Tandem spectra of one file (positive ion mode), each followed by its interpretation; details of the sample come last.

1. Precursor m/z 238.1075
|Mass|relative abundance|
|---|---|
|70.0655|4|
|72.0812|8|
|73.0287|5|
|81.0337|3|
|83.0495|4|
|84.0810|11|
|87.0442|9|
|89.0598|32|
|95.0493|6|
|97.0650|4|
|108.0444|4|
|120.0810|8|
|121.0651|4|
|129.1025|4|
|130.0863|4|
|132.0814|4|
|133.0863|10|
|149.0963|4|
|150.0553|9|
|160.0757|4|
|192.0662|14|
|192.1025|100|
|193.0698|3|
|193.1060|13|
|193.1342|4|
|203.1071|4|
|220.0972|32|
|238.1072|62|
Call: The ion is C12H16NO4+. Class: Carboxylic acids and derivatives. Retention time: 40 s.
Annotated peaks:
  70.0655 C4H8N+
  72.0812 C4H10N+
  73.0287 C3H5O2+
  84.0810 C5H10N+
  87.0442 C4H7O2+
  89.0598 C4H9O2+
  95.0493 C6H7O+
  108.0444 C6H6NO+
  120.0810 C8H10N+
  121.0651 C8H9O+
  133.0863 C6H13O3+
  150.0553 C8H8NO2+ (C4H8O2 lost)
  160.0757 C10H10NO+ (C2H6O3 lost)
  192.0662 C10H10NO3+ (C2H6O lost)
  192.1025 C11H14NO2+ (CH2O2 lost)
  220.0972 C12H14NO3+ (H2O lost)
  238.1072 C12H16NO4+ precursor

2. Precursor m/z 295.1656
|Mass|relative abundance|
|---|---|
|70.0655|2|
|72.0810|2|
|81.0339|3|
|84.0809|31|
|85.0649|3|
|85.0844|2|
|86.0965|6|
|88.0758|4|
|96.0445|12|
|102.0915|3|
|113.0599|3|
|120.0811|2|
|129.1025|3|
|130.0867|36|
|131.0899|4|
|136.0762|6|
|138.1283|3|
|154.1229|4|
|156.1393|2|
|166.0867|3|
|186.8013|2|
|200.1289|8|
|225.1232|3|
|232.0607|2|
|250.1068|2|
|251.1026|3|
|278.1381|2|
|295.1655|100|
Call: The ion is C15H23N2O4+. Class: Carboxylic acids and derivatives. Retention time: 38 s.
Annotated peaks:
  70.0655 C4H8N+
  72.0810 C4H10N+
  81.0339 C5H5O+
  84.0809 C5H10N+
  85.0649 C5H9O+
  86.0965 C5H12N+
  88.0758 C4H10NO+
  96.0445 C5H6NO+
  102.0915 C5H12NO+
  113.0599 C6H9O2+
  120.0811 C8H10N+
  129.1025 C6H13N2O+
  130.0867 C6H12NO2+
  136.0762 C8H10NO+
  138.1283 C9H16N+
  154.1229 C9H16NO+
  156.1393 C9H18NO+
  166.0867 C9H12NO2+
  200.1289 C10H18NO3+ (C5H5NO lost)
  225.1232 C11H17N2O3+ (C4H6O lost)
  251.1026 C12H15N2O4+ (C3H8 lost)
  295.1655 C15H23N2O4+ precursor

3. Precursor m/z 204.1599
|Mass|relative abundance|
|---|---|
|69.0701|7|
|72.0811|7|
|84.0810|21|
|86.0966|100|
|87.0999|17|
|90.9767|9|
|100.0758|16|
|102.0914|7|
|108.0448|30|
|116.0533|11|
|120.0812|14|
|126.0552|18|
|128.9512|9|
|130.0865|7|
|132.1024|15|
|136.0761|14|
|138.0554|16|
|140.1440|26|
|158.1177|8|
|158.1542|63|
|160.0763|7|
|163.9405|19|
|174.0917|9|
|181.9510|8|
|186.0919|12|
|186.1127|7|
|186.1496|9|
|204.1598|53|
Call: The ion is C10H22NO3+. Class: Carboxylic acids and derivatives. Retention time: 41 s.
Annotated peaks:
  69.0701 C5H9+
  72.0811 C4H10N+
  84.0810 C5H10N+
  86.0966 C5H12N+
  100.0758 C5H10NO+
  102.0914 C5H12NO+
  120.0812 C8H10N+ (C2H12O3 lost)
  130.0865 C6H12NO2+ (C4H10O lost)
  132.1024 C6H14NO2+ (C4H8O lost)
  140.1440 C9H18N+ (CH2O2 + H2O lost)
  158.1177 C8H16NO2+ (C2H6O lost)
  158.1542 C9H20NO+ (CH2O2 lost)
  186.1496 C10H20NO2+ (H2O lost)
  204.1598 C10H22NO3+ precursor

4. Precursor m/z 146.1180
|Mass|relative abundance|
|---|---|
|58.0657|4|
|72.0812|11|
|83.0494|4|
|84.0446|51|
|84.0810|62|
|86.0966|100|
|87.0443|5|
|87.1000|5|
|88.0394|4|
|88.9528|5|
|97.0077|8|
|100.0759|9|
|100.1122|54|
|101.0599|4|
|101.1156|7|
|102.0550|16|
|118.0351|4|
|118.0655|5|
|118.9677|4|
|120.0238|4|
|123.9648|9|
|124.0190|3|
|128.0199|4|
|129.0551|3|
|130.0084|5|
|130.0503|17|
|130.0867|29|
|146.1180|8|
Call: The ion is C7H16NO2+. Retention time: 46 s.
Annotated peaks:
  72.0812 C4H10N+ (C3H6O2 lost)
  84.0446 C4H6NO+ (C3H10O lost)
  84.0810 C5H10N+ (C2H6O2 lost)
  86.0966 C5H12N+ (C2H4O2 lost)
  87.0443 C4H7O2+ (C3H9N lost)
  100.0759 C5H10NO+ (C2H6O lost)
  100.1122 C6H14N+ (CH2O2 lost)
  101.0599 C5H9O2+ (C2H7N lost)
  102.0550 C4H8NO2+ (C3H8 lost)
  130.0867 C6H12NO2+ (CH4 lost)
  146.1180 C7H16NO2+ precursor

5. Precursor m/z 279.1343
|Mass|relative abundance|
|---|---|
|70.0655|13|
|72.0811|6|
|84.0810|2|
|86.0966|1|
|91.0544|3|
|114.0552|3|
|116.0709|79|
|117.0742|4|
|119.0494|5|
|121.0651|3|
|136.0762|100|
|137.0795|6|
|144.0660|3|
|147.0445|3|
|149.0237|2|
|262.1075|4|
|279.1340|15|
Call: [M+H]+, C14H18N2O4, NC(Cc1ccc(O)cc1)C(=O)N1CCCC1C(=O)O, tyrosyl-proline [level 2]. Class: Organic acids and derivatives > Carboxylic acids and derivatives. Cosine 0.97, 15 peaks. Retention time: 37 s.
Annotated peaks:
  70.0655 C4H8N+ pyrrolinium (proline/pyrrolidine immonium)
  72.0811 C4H10N+
  84.0810 C5H10N+
  86.0966 C5H12N+
  91.0544 C7H7+ benzyl/tropylium
  114.0552 C5H8NO2+
  116.0709 C5H10NO2+
  119.0494 C8H7O+
  121.0651 C8H9O+
  136.0762 C8H10NO+ tyrosine immonium
  147.0445 C9H7O2+
  149.0237 C8H5O3+
  262.1075 C14H16NO4+ (NH3 lost)
  279.1340 C14H19N2O4+ precursor

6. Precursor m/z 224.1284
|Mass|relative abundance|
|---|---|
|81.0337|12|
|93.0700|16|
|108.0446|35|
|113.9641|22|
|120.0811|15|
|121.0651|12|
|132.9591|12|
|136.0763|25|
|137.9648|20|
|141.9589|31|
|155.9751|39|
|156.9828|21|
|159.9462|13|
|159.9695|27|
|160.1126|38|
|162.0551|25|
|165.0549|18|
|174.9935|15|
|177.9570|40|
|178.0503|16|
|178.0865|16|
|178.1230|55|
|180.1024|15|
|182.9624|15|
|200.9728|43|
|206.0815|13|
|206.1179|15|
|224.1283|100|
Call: The ion is C12H18NO3+. Retention time: 43 s.
Annotated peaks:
  81.0337 C5H5O+
  93.0700 C7H9+
  108.0446 C6H6NO+
  120.0811 C8H10N+
  121.0651 C8H9O+
  136.0763 C8H10NO+ (C4H8O2 lost)
  160.1126 C11H14N+ (CH2O2 + H2O lost)
  162.0551 C9H8NO2+ (C3H10O lost)
  165.0549 C9H9O3+ (C3H9N lost)
  178.0865 C10H12NO2+ (C2H6O lost)
  178.1230 C11H16NO+ (CH2O2 lost)
  180.1024 C10H14NO2+ (C2H4O lost)
  206.1179 C12H16NO2+ (H2O lost)
  224.1283 C12H18NO3+ precursor

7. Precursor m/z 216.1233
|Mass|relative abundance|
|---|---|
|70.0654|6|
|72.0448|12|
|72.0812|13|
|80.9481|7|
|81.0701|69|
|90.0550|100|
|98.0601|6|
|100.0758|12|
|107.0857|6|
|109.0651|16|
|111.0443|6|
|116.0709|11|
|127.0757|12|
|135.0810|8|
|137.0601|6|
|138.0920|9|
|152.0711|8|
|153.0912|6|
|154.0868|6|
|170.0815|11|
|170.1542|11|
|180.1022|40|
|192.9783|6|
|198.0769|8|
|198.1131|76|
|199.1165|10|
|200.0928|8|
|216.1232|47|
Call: C10H18NO4+; most likely C10H17NO4 as [M+H]+. No structure assigned. Retention time: 40 s.
Annotated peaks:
  70.0654 C4H8N+
  72.0448 C3H6NO+
  72.0812 C4H10N+
  81.0701 C6H9+
  90.0550 C3H8NO2+
  98.0601 C5H8NO+
  100.0758 C5H10NO+
  107.0857 C8H11+
  109.0651 C7H9O+
  111.0443 C6H7O2+
  116.0709 C5H10NO2+
  127.0757 C7H11O2+ (C3H7NO2 lost)
  135.0810 C9H11O+ (CH7NO3 lost)
  137.0601 C8H9O2+ (C2H9NO2 lost)
  138.0920 C8H12NO+ (C2H6O3 lost)
  152.0711 C8H10NO2+ (C2H8O2 lost)
  153.0912 C9H13O2+ (CH5NO2 lost)
  154.0868 C8H12NO2+ (C2H6O2 lost)
  170.0815 C8H12NO3+ (C2H6O lost)
  180.1022 C10H14NO2+ (2 H2O lost)
  198.1131 C10H16NO3+ (H2O lost)
  200.0928 C9H14NO4+ (CH4 lost)
  216.1232 C10H18NO4+ precursor

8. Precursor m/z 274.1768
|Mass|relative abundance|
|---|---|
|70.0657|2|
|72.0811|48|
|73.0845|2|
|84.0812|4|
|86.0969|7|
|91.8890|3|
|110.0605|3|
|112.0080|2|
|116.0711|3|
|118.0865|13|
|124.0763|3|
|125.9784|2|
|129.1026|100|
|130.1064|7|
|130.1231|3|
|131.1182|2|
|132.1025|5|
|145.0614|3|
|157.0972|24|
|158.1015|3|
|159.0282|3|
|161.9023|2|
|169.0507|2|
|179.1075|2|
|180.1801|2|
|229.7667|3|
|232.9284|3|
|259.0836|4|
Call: C12H24N3O4+; most likely C12H23N3O4 as [M+H]+. No structure assigned. Retention time: 45 s.
Possible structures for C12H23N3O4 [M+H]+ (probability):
  Gly-Val-Val, CC(C)C(NC(=O)C(NC(=O)CN)C(C)C)C(=O)O: 45%
  Val-Gly-Val, CC(C)C(N)C(=O)NCC(=O)NC(C(=O)O)C(C)C: 5%
  something else: 50%
Annotated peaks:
  72.0811 C4H10N+
  86.0969 C5H12N+
  118.0865 C5H12NO2+
  129.1026 C6H13N2O+
  132.1025 C6H14NO2+
  157.0972 C7H13N2O2+

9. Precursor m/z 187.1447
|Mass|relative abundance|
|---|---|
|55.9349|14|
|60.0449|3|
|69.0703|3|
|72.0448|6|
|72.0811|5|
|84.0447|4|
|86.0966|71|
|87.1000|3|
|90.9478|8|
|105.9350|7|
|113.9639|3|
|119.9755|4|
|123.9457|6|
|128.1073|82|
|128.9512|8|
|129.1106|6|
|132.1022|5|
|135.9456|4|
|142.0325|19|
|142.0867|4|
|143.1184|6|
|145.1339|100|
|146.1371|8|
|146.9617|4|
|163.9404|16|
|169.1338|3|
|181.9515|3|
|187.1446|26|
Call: C9H18N2O2, seen as [M+H]+. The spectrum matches N-(5-acetamidopentyl)acetamide, CC(=O)NCCCCCNC(C)=O (MSI level 2). (Organic acids and derivatives / Carboxylic acids and derivatives). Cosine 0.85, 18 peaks. Retention time: 42 s.
Annotated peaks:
  60.0449 C2H6NO+
  69.0703 C5H9+
  72.0448 C3H6NO+
  86.0966 C5H12N+
  128.1073 C7H14NO+ (C2H5NO lost)
  145.1339 C7H17N2O+ (C2H2O lost)
  169.1338 C9H17N2O+ (H2O lost)
  187.1446 C9H19N2O2+ precursor

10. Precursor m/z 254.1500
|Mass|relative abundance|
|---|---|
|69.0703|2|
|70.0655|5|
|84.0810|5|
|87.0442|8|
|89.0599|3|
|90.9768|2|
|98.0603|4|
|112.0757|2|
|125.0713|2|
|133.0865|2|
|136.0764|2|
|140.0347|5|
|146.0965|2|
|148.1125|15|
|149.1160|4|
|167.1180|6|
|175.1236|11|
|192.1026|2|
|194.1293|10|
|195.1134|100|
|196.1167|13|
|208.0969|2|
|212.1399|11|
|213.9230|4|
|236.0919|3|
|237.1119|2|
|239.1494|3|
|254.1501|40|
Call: C12H20N3O3+; most likely C12H19N3O3 as [M+H]+. No structure assigned. Retention time: 44 s.
Possible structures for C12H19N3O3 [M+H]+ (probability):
  CC(=O)NCCCC1NC(=O)C2CCCN2C1=O (in silico): 22%
  something else: 78%
Annotated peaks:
  70.0655 C4H8N+
  84.0810 C5H10N+
  87.0442 C4H7O2+
  140.0347 C6H6NO3+
  148.1125 C10H14N+
  167.1180 C9H15N2O+ (C3H5NO2 lost)
  175.1236 C11H15N2+ (CH5NO3 lost)
  194.1293 C10H16N3O+ (C2H4O2 lost)
  195.1134 C10H15N2O2+ (C2H5NO lost)
  212.1399 C10H18N3O2+ (C2H2O lost)
  254.1501 C12H20N3O3+ precursor

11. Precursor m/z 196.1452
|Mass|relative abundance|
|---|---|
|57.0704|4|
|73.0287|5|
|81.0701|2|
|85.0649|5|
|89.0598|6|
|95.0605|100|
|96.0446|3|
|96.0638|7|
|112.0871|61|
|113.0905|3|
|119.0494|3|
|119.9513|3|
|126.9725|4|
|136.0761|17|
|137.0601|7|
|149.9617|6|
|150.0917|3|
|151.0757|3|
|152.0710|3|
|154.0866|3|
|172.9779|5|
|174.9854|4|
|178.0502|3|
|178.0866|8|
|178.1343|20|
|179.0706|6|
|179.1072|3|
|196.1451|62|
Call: C10H18N3O+; most likely C10H17N3O as [M+H]+. No structure assigned. Class: Fatty Acyls. Retention time: 39 s.
Annotated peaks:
  85.0649 C5H9O+
  95.0605 C5H7N2+
  112.0871 C5H10N3+ (C5H8O lost)
  136.0761 C8H10NO+ (C2H8N2 lost)
  178.1343 C10H16N3+ (H2O lost)
  196.1451 C10H18N3O+ precursor

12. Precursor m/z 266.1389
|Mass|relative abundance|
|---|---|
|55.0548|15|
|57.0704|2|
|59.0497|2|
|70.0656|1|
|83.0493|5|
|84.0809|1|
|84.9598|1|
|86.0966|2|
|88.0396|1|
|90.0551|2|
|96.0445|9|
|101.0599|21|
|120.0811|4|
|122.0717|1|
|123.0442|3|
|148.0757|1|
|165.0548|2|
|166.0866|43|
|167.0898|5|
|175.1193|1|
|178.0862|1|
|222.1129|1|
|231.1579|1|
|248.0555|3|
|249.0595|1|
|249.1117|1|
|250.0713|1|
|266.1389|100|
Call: Tentative composition C14H20NO4+. Retention time: 39 s.
Annotated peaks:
  55.0548 C4H7+
  59.0497 C3H7O+
  83.0493 C5H7O+
  90.0551 C3H8NO2+
  96.0445 C5H6NO+
  101.0599 C5H9O2+
  120.0811 C8H10N+
  123.0442 C7H7O2+
  165.0548 C9H9O3+
  166.0866 C9H12NO2+
  266.1389 C14H20NO4+ precursor

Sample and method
Species: Homo sapiens
Acquired on: Q Exactive
Preparation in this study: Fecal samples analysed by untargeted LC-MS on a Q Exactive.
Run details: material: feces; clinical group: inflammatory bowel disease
Title: IBD Stool Samples Metabolomics
Repository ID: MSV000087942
